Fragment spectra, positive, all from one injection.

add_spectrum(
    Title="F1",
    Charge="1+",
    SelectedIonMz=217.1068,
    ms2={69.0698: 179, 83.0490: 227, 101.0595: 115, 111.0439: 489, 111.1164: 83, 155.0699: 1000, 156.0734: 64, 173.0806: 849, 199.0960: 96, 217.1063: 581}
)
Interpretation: Ion formula C10H17O5+; adduct and structure open. Retention time: 3.1 min.
Assigned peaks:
- 69.0698 C5H9+
- 83.0490 C5H7O+
- 101.0595 C5H9O2+
- 111.0439 C6H7O2+
- 111.1164 C8H15+
- 155.0699 C8H11O3+
- 173.0806 C8H13O4+
- 199.0960 C10H15O4+
- 217.1063 C10H17O5+ (precursor)

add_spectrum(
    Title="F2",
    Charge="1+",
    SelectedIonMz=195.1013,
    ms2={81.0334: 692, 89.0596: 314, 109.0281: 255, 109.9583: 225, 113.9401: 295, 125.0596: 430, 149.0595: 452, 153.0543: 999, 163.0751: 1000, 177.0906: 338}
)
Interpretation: C11H15O3+; most likely C11H14O3 as [M+H]+. No structure assigned. Retention time: 3.1 min.
Assigned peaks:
- 81.0334 C5H5O+
- 109.0281 C6H5O2+
- 125.0596 C7H9O2+
- 149.0595 C9H9O2+
- 153.0543 C8H9O3+
- 163.0751 C10H11O2+
- 177.0906 C11H13O2+

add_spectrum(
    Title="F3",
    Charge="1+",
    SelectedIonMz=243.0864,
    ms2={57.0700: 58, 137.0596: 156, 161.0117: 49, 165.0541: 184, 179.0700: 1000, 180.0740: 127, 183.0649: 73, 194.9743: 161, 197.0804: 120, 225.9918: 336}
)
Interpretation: C11H15O6+; most likely C11H14O6 as [M+H]+. No structure assigned. Retention time: 3.1 min.
Assigned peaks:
- 57.0700 C4H9+
- 137.0596 C8H9O2+
- 165.0541 C9H9O3+
- 179.0700 C10H11O3+
- 183.0649 C9H11O4+
- 197.0804 C10H13O4+

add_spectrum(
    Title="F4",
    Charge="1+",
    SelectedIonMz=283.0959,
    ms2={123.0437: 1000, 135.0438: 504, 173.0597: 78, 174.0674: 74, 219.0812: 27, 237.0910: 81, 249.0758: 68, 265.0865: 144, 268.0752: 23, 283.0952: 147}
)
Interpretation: Ion formula C17H15O4+; adduct and structure open. Retention time: 3.1 min.
Assigned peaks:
- 123.0437 C7H7O2+
- 135.0438 C8H7O2+
- 173.0597 C11H9O2+
- 237.0910 C16H13O2+
- 265.0865 C17H13O3+
- 283.0952 C17H15O4+ (precursor)

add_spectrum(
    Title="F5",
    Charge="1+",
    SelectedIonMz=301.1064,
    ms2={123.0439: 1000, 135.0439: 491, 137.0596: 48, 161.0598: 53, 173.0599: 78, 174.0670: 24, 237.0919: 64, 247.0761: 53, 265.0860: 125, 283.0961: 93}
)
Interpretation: Ion formula C17H17O5+; adduct and structure open. Retention time: 3.2 min.
Assigned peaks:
- 123.0439 C7H7O2+
- 135.0439 C8H7O2+
- 137.0596 C8H9O2+
- 161.0598 C10H9O2+
- 173.0599 C11H9O2+
- 237.0919 C16H13O2+
- 247.0761 C17H11O2+
- 265.0860 C17H13O3+
- 283.0961 C17H15O4+

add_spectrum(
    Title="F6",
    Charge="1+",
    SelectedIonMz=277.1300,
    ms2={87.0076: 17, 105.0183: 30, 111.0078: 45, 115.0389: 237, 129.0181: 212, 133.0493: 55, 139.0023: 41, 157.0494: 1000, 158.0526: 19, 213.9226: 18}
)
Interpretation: Neutral formula C12H20O7 ([M+H]+); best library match Triethyl citrate, SMILES CCOC(=O)CC(O)(CC(=O)OCC)C(=O)OCC. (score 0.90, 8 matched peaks). Retention time: 3.3 min.
Assigned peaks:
- 87.0076 C3H3O3+
- 105.0183 C3H5O4+
- 111.0078 C5H3O3+
- 115.0389 C5H7O3+
- 129.0181 C5H5O4+
- 133.0493 C5H9O4+
- 157.0494 C7H9O4+

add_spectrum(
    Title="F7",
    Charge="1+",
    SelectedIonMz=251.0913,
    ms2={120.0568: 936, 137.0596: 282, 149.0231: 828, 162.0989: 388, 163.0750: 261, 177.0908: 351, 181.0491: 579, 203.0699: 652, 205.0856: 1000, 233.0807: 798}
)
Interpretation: C13H15O5+; most likely C13H14O5 as [M+H]+. No structure assigned. Retention time: 3.3 min.
Structure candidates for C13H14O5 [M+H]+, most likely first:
- Citrinin, CC1=C2C(=COC(C)C2C)C(=O)C(C(=O)O)=C1O, p=45%
- COc1cc(C2OCC3C(=O)OCC32)ccc1O, p=6%
- 1(9a),3(3a),9-hexahydromonosporascone, COc1cc(O)c2c(c1)C(O)C1COCC1C2=O, p=5%
- not listed, p=44%
Assigned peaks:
- 137.0596 C8H9O2+
- 149.0231 C8H5O3+
- 163.0750 C10H11O2+
- 177.0908 C11H13O2+
- 181.0491 C9H9O4+
- 203.0699 C12H11O3+
- 205.0856 C12H13O3+
- 233.0807 C13H13O4+

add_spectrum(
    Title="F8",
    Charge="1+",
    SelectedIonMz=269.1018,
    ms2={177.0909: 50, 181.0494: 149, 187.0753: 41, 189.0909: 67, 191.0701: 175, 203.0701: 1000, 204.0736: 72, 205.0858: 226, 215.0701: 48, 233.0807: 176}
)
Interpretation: C13H17O6+; most likely C13H16O6 as [M+H]+. No structure assigned. Retention time: 3.4 min.
Assigned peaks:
- 177.0909 C11H13O2+
- 181.0494 C9H9O4+
- 187.0753 C12H11O2+
- 189.0909 C12H13O2+
- 191.0701 C11H11O3+
- 203.0701 C12H11O3+
- 205.0858 C12H13O3+
- 215.0701 C13H11O3+
- 233.0807 C13H13O4+

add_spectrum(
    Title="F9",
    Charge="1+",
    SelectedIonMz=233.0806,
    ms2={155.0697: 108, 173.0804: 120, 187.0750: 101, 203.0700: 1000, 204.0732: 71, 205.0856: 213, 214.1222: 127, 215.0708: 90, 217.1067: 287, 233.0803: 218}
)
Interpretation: Ion formula probably C13H13O4+. Possibly an in-source product of F7. Retention time: 3.4 min.
Assigned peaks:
- 187.0750 C12H11O2+
- 203.0700 C12H11O3+
- 205.0856 C12H13O3+
- 215.0708 C13H11O3+
- 233.0803 C13H13O4+ (precursor)

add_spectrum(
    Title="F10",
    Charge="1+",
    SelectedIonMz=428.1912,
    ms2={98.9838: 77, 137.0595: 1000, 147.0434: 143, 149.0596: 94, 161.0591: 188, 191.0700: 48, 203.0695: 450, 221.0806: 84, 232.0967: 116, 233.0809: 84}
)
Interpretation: C20H30NO9+; most likely C20H26O9 as [M+NH4]+. No structure assigned. Retention time: 3.4 min.
Structure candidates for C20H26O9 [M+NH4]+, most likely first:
- COc1cc(C(O)C(CO)Oc2ccc(C(O)C(O)CO)cc2OC)ccc1O, p=49%
- not listed, p=51%
Assigned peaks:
- 137.0595 C8H9O2+
- 147.0434 C9H7O2+
- 149.0596 C9H9O2+
- 161.0591 C10H9O2+
- 191.0700 C11H11O3+
- 203.0695 C12H11O3+
- 221.0806 C12H13O4+
- 232.0967 C13H14NO3+
- 233.0809 C13H13O4+

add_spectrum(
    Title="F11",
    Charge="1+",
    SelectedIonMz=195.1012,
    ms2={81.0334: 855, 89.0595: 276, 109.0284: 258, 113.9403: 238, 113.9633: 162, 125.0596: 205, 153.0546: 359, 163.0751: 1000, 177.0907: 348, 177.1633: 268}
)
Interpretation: C11H15O3+; most likely C11H14O3 as [M+H]+. No structure assigned. Retention time: 3.4 min.
Assigned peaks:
- 81.0334 C5H5O+
- 109.0284 C6H5O2+
- 125.0596 C7H9O2+
- 153.0546 C8H9O3+
- 163.0751 C10H11O2+
- 177.0907 C11H13O2+

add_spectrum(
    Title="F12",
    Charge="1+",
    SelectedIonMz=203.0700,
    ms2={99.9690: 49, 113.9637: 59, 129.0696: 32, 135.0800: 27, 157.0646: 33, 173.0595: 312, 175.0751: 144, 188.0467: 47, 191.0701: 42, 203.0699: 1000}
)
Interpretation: Ion formula C12H11O3+; adduct and structure open. Retention time: 3.4 min.
Assigned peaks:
- 129.0696 C10H9+
- 157.0646 C11H9O+
- 173.0595 C11H9O2+
- 175.0751 C11H11O2+
- 203.0699 C12H11O3+ (precursor)

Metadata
Organisms in the study include: Bacteria, Fungi
MS platform: Q Exactive Plus
Sample: extract: 50% methanol soak; material: wood shavings extract; method: reverse phase LC-MS/MS, Q Exactive Plus
Study: Chemical composition of material extractives influences microbial growth and dynamics on wetted wood materials
Keywords: metabolomics, built environment, wood
